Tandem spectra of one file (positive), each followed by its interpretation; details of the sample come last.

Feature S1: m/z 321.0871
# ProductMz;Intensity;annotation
247.086;9999;C16H11N2O+ loss of C2H2O3
321.086;5580;C18H13N2O4+ precursor
303.076;2619;C18H11N2O3+ loss of H2O
248.090;1731;
257.071;725;C17H9N2O+ loss of CH2O2 + H2O
275.080;669;C17H11N2O2+ loss of CH2O2
304.078;443;
Call: Ion C18H13N2O4+, likely [M+H]+ of C18H12N2O4; structure open. Estimated probability 0.73. Retention time: 7.0 min.

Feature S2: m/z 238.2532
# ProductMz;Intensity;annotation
238.253;9999;C16H32N+ precursor
95.085;1478;C7H11+
81.070;1373;C6H9+
109.101;585;C8H13+
83.085;576;C6H11+
67.054;504;C5H7+
123.116;352;C9H15+
Call: Ion formula C16H32N+; adduct and structure open. Estimated probability 1.00. Retention time: 9.9 min.

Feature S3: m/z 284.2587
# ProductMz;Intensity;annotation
238.253;9999;C16H32N+ loss of CH2O2
284.258;6850;C17H34NO2+ precursor
95.085;2802;C7H11+
81.069;1975;C6H9+
239.256;1457;
109.101;1249;C8H13+
236.073;735;
83.086;674;C6H11+
97.101;534;C7H13+
69.070;507;C5H9+
123.117;482;C9H15+
Call: Ion C17H34NO2+, likely [M+H]+ of C17H33NO2; structure open. Estimated probability 0.96. Retention time: 10.1 min.
Chance of each structure for C17H33NO2 [M+H]+: CCCCCCCCCCCC1CCCC(C(=O)O)N1 (in silico): 0.09; CCCCCCC=CCCCCCCCC(N)C(=O)O (in silico): 0.08; 5-dodecylpyrrolidine-2-carboxylic acid, CCCCCCCCCCCCC1CCC(C(=O)O)N1: 0.08; none of these: 0.75

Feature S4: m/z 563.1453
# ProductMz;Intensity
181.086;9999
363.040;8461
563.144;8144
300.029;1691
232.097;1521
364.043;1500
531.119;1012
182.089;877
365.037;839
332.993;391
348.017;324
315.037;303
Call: No annotation. Retention time: 7.6 min.

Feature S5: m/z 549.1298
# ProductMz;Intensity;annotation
549.130;9999;C25H22FN8O2S2+ precursor
531.119;2863;C25H20FN8OS2+ loss of H2O
501.071;2467;
291.146;1113;
469.100;1108;
473.078;1095;C24H16FN5OS2+•
532.122;830;
441.104;810;C22H14FN8S+
181.085;549;
Call: Precursor ion composition C25H22FN8O2S2+; no structure assigned. Retention time: 6.4 min.

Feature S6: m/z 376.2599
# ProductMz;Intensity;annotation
376.258;9999;C21H34N3O3+ precursor
292.201;2274;C16H26N3O2+ loss of C5H8O
209.128;2051;C11H17N2O2+
302.186;1678;C17H24N3O2+ loss of C4H10O
275.175;1214;C16H23N2O2+
218.128;989;C12H16N3O+
293.187;933;C19H23N3+•
208.144;681;C11H18N3O+
126.055;432;C6H8NO2+
125.071;402;C6H9N2O+
303.189;324;
219.112;268;C12H15N2O2+
191.118;231;C11H15N2O+
210.131;226;
276.179;196;
210.112;187;C11H16NO3+
294.190;125;
274.191;115;C16H24N3O+
358.249;94;C21H32N3O2+ loss of H2O
343.224;82;
Call: Ion formula C21H34N3O3+; adduct and structure open. Class: Benzene and substituted derivatives. Estimated probability 0.94. Retention time: 9.2 min.

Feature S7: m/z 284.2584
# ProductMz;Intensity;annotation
238.253;9999;C16H32N+ loss of CH2O2
284.258;7812;C17H34NO2+ precursor
95.085;2440;C7H11+
239.256;1705;
81.070;1686;C6H9+
236.074;1161;
109.101;1116;C8H13+
83.085;830;C6H11+
67.054;498;C5H7+
97.101;410;C7H13+
123.117;407;C9H15+
69.070;404;C5H9+
241.023;324;
Call: Ion C17H34NO2+, likely [M+H]+ of C17H33NO2; structure open. Estimated probability 0.95. Retention time: 9.9 min.
Chance of each structure for C17H33NO2 [M+H]+: CCCCCCCCCCCC1CCCC(C(=O)O)N1 (in silico): 0.09; CCCCCCC=CCCCCCCCC(N)C(=O)O (in silico): 0.08; 5-dodecylpyrrolidine-2-carboxylic acid, CCCCCCCCCCCCC1CCC(C(=O)O)N1: 0.08; none of these: 0.75

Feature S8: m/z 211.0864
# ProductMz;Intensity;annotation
211.086;9999;C13H11N2O+ precursor
169.076;5844;C11H9N2+ loss of C2H2O
193.076;5039;C13H9N2+ loss of H2O
167.060;1197;C11H7N2+ loss of C2H4O
170.079;682;
194.079;673;
192.068;410;
168.066;400;
115.054;352;
166.065;276;C12H8N+ loss of CH3NO
140.049;245;
185.070;212;C11H9N2O+ loss of C2H2
70.065;210;
142.065;179;
Call: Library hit: 1-acetyl beta carboline; C13H10N2O; [M+H]+; CC(=O)c1nccc2c1[nH]c1ccccc12. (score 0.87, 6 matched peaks). Retention time: 7.1 min.

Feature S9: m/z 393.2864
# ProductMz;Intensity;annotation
376.259;9999;C21H34N3O3+ loss of NH3
377.262;2400;
302.187;1900;C19H26O3+•
292.201;1173;C16H26N3O2+
293.186;954;C16H25N2O3+
209.128;939;C11H17N2O2+
218.128;427;C12H16N3O+
Call: Ion C21H37N4O3+, likely [M+NH4]+ of C21H33N3O3; structure open. Class: Benzene and substituted derivatives. Estimated probability 0.90. Retention time: 8.9 min.
Chance of each structure for C21H33N3O3 [M+NH4]+: CC(C)(C)C(=O)Nc1cc(NC(=O)C(C)(C)C)cc(NC(=O)C(C)(C)C)c1: 0.52; N-[3,5-bis(2-methylbutanoylamino)phenyl]-2-methylbutanamide, CCC(C)C(=O)Nc1cc(NC(=O)C(C)CC)cc(NC(=O)C(C)CC)c1: 0.05; none of these: 0.43

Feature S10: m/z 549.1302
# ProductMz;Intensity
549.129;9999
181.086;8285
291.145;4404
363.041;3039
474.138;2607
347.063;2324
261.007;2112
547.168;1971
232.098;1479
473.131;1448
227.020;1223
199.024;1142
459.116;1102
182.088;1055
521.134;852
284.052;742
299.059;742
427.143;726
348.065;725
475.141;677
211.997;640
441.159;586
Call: Unknown. Retention time: 6.8 min.

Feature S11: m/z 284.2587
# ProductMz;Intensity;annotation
238.253;9999;C16H32N+ loss of CH2O2
284.258;7489;C17H34NO2+ precursor
95.085;3059;C7H11+
81.070;1996;C6H9+
239.256;1878;
109.101;1575;C8H13+
83.086;916;C6H11+
67.054;585;C5H7+
97.101;556;C7H13+
236.075;478;
123.116;449;C9H15+
69.070;423;C5H9+
84.081;364;
Call: Ion C17H34NO2+, likely [M+H]+ of C17H33NO2; structure open. Estimated probability 0.96. Retention time: 10.1 min.
Chance of each structure for C17H33NO2 [M+H]+: CCCCCCCCCCCC1CCCC(C(=O)O)N1 (in silico): 0.09; CCCCCCC=CCCCCCCCC(N)C(=O)O (in silico): 0.08; 5-dodecylpyrrolidine-2-carboxylic acid, CCCCCCCCCCCCC1CCC(C(=O)O)N1: 0.08; none of these: 0.75

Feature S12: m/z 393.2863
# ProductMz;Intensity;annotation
376.259;9999;C21H34N3O3+ loss of NH3
377.262;2248;
302.186;1970;C19H26O3+•
292.201;1791;C16H26N3O2+
209.128;1183;C11H17N2O2+
293.186;1110;C16H25N2O3+
275.176;597;C16H23N2O2+
218.128;342;
303.189;327;
Call: Ion formula C21H37N4O3+; adduct and structure open. Class: Benzene and substituted derivatives. Estimated probability 0.97. Retention time: 9.1 min.

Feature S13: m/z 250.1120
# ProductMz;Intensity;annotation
182.049;9999;C6H8N5S+ loss of C5H8
250.111;8407;C11H16N5S+ precursor
134.046;4121;C5H4N5+
165.023;1200;C6H5N4S+ loss of C5H11N
194.049;1053;C7H8N5S+ loss of C4H8
183.051;776;
Call: Ion C11H16N5S+, likely [M+H]+ of C11H15N5S; structure open. Class: Imidazopyrimidines. Estimated probability 0.98. Retention time: 6.6 min.
Chance of each structure for C11H15N5S [M+H]+: N-(3-methylbut-2-enyl)-2-methylsulfanyl-7H-purin-6-amine, CSc1nc(NCC=C(C)C)c2[nH]cnc2n1: 0.34; none of these: 0.66

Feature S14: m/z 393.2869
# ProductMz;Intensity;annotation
376.259;9999;C21H34N3O3+ loss of NH3
302.186;2333;C19H26O3+•
377.262;2048;
292.202;1712;
293.187;1021;C19H23N3+•
209.128;1002;C11H17N2O2+
275.176;742;
218.129;372;
Call: Ion C21H37N4O3+, likely [M+NH4]+ of C21H33N3O3; structure open. Class: Benzene and substituted derivatives. Estimated probability 0.90. Retention time: 9.0 min.
Chance of each structure for C21H33N3O3 [M+NH4]+: CC(C)(C)C(=O)Nc1cc(NC(=O)C(C)(C)C)cc(NC(=O)C(C)(C)C)c1: 0.52; N-[3,5-bis(2-methylbutanoylamino)phenyl]-2-methylbutanamide, CCC(C)C(=O)Nc1cc(NC(=O)C(C)CC)cc(NC(=O)C(C)CC)c1: 0.05; none of these: 0.43

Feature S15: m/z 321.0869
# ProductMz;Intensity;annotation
247.086;9999;C16H11N2O+ loss of C2H2O3
321.086;6015;C18H13N2O4+ precursor
303.075;2820;C18H11N2O3+ loss of H2O
248.089;1662;
275.081;629;C17H11N2O2+ loss of CH2O2
304.079;561;
257.071;551;C17H9N2O+ loss of CH2O2 + H2O
Call: Ion C18H13N2O4+, likely [M+H]+ of C18H12N2O4; structure open. Estimated probability 0.73. Retention time: 7.2 min.

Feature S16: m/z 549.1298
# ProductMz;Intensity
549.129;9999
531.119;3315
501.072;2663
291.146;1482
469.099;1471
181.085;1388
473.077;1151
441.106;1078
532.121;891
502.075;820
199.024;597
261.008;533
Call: No confident match or formula. Retention time: 6.4 min.

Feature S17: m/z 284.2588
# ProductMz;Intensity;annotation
238.252;9999;C16H32N+ loss of CH2O2
284.258;6928;C17H34NO2+ precursor
95.085;3008;C7H11+
81.070;1903;C6H9+
239.256;1760;
109.101;1493;C8H13+
83.085;752;C6H11+
236.074;729;
67.054;621;C5H7+
97.101;580;C7H13+
69.069;484;C5H9+
123.117;441;C9H15+
Call: Ion C17H34NO2+, likely [M+H]+ of C17H33NO2; structure open. Estimated probability 0.96. Retention time: 10.1 min.
Chance of each structure for C17H33NO2 [M+H]+: CCCCCCCCCCCC1CCCC(C(=O)O)N1 (in silico): 0.09; CCCCCCC=CCCCCCCCC(N)C(=O)O (in silico): 0.08; 5-dodecylpyrrolidine-2-carboxylic acid, CCCCCCCCCCCCC1CCC(C(=O)O)N1: 0.08; none of these: 0.75

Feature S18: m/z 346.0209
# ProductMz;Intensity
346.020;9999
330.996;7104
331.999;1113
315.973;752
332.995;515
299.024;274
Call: No confident match or formula. Retention time: 9.2 min.

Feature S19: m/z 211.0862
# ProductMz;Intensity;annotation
211.086;9999;C13H11N2O+ precursor
169.076;6049;C11H9N2+ loss of C2H2O
193.076;5053;C13H9N2+ loss of H2O
167.060;1240;C11H7N2+ loss of C2H4O
194.079;719;
170.079;665;
168.067;403;
115.054;361;
192.068;330;
70.065;272;
166.065;271;C12H8N+ loss of CH3NO
140.049;241;
86.096;226;
154.074;192;
142.065;187;
98.059;184;
Call: 1-acetyl beta carboline, C13H10N2O, [M+H]+, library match (level 2). SMILES CC(=O)c1nccc2c1[nH]c1ccccc12. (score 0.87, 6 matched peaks). Retention time: 7.2 min.

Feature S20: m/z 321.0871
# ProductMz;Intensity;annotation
247.086;9999;C16H11N2O+ loss of C2H2O3
321.086;5678;C18H13N2O4+ precursor
303.076;2585;C18H11N2O3+ loss of H2O
248.089;1310;
257.070;600;C17H9N2O+ loss of CH2O2 + H2O
275.081;490;C17H11N2O2+ loss of CH2O2
304.079;458;
Call: Ion C18H13N2O4+, likely [M+H]+ of C18H12N2O4; structure open. Estimated probability 0.73. Retention time: 7.0 min.

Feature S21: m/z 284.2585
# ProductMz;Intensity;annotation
238.252;9999;C16H32N+ loss of CH2O2
284.258;7631;C17H34NO2+ precursor
95.085;2392;C7H11+
239.256;1705;
81.070;1700;C6H9+
109.101;1157;C8H13+
236.074;1034;
83.085;796;C6H11+
97.101;547;C7H13+
67.054;506;C5H7+
123.116;404;C9H15+
69.070;390;
Call: Ion C17H34NO2+, likely [M+H]+ of C17H33NO2; structure open. Estimated probability 0.95. Retention time: 9.9 min.
Chance of each structure for C17H33NO2 [M+H]+: CCCCCCCCCCCC1CCCC(C(=O)O)N1 (in silico): 0.09; CCCCCCC=CCCCCCCCC(N)C(=O)O (in silico): 0.08; 5-dodecylpyrrolidine-2-carboxylic acid, CCCCCCCCCCCCC1CCC(C(=O)O)N1: 0.08; none of these: 0.75

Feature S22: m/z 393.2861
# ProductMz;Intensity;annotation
376.260;9999;C21H34N3O3+ loss of NH3
302.186;2116;C19H26O3+•
377.263;2029;
292.202;1826;
293.187;1220;C19H23N3+•
209.129;1021;C11H17N2O2+
275.176;465;
303.190;431;
218.129;355;
Call: Ion formula C21H37N4O3+; adduct and structure open. Class: Benzene and substituted derivatives. Estimated probability 0.97. Retention time: 9.0 min.

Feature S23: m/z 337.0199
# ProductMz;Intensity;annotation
319.009;9999;C15H11O4S2+ loss of H2O
271.005;6630;
286.030;2529;
337.019;2102;C15H13O5S2+ precursor
320.012;1421;
252.041;1042;C15H8O4+•
275.038;913;
272.009;875;
227.034;806;C13H7O4+
321.007;777;
285.022;627;
213.054;613;C13H9O3+
303.986;521;
229.049;492;C13H9O4+
286.984;478;
228.040;443;
197.059;386;
Call: Ion C15H13O5S2+, likely [M+H]+ of C15H12O5S2; structure open. Estimated probability 0.93. Retention time: 7.9 min.

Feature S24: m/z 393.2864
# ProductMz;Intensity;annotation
376.259;9999;C21H34N3O3+ loss of NH3
377.263;2204;
302.186;1670;C19H26O3+•
292.202;1265;
293.188;859;
209.128;688;C11H17N2O2+
275.176;452;
Call: Ion C21H37N4O3+, likely [M+NH4]+ of C21H33N3O3; structure open. Class: Benzene and substituted derivatives. Estimated probability 0.90. Retention time: 9.0 min.
Chance of each structure for C21H33N3O3 [M+NH4]+: CC(C)(C)C(=O)Nc1cc(NC(=O)C(C)(C)C)cc(NC(=O)C(C)(C)C)c1: 0.52; N-[3,5-bis(2-methylbutanoylamino)phenyl]-2-methylbutanamide, CCC(C)C(=O)Nc1cc(NC(=O)C(C)CC)cc(NC(=O)C(C)CC)c1: 0.05; none of these: 0.43

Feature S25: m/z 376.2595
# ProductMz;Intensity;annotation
376.259;9999;C21H34N3O3+ precursor
292.202;2152;C16H26N3O2+ loss of C5H8O
209.128;1971;C11H17N2O2+
302.187;1717;
275.176;1189;C16H23N2O2+
218.129;1075;C12H16N3O+
293.188;970;C19H23N3+•
208.144;656;C11H18N3O+
125.071;511;C6H9N2O+
126.055;422;C6H8NO2+
303.189;342;
219.113;263;
210.131;253;
191.118;250;C11H15N2O+
276.179;183;
294.191;141;
274.191;134;C16H24N3O+
343.226;81;
358.251;79;
Call: Ion formula C21H34N3O3+; adduct and structure open. Class: Benzene and substituted derivatives. Estimated probability 0.94. Retention time: 9.0 min.

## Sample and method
Organism: Burkholderia
Acquired on: impact
Run details: medium: LB; time: 48 h; strain: Burkholderia cenocepacia C5424; extract: ethyl acetate
Title: Burkholderia trimethoprim LB
Repository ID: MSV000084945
